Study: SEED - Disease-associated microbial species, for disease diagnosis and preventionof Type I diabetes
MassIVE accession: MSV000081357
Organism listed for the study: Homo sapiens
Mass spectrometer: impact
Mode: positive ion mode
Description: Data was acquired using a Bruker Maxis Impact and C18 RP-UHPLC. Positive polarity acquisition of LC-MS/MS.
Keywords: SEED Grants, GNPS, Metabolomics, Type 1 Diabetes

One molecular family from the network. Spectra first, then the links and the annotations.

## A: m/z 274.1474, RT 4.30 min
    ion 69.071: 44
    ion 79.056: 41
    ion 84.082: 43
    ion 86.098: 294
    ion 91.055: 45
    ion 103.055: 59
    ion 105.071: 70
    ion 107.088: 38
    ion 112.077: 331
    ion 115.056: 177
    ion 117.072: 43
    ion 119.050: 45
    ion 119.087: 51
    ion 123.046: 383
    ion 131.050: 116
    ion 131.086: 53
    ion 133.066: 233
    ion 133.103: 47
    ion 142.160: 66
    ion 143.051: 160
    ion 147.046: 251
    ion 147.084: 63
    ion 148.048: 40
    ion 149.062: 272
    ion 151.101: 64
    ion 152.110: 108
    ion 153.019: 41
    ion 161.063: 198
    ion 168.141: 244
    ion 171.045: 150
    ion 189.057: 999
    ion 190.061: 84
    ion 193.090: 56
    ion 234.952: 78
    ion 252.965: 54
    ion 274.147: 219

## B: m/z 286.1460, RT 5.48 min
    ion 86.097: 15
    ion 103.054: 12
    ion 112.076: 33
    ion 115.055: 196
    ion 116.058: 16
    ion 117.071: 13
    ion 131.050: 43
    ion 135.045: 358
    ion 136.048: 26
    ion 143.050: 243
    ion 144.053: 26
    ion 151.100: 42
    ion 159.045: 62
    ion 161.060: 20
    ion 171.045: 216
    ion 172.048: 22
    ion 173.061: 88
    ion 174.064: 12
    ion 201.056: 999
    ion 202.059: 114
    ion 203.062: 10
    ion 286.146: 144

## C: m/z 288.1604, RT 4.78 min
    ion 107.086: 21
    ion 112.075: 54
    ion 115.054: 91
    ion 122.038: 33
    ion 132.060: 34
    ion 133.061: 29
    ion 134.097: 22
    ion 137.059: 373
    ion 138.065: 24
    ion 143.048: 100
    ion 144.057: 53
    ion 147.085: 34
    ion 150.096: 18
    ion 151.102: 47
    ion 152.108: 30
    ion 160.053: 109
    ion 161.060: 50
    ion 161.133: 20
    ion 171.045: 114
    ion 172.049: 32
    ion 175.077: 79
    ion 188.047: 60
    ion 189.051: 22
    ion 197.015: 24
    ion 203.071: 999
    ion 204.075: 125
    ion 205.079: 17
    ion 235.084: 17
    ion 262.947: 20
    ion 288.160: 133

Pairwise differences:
B to C: +2.014, +H2
A to B: +11.999, +C

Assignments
B: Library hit: Piperine; C17H19NO3; [M+H]+; O=C(C=CC=Cc1ccc2c(c1)OCO2)N1CCCCC1. Class: Alkaloids and derivatives.
C: Composition C17H22NO3+; not identified further. Class: Phenols.
A: B -C, so C16H19NO3 as [M+H]+; structure inferred from the neighbour only.
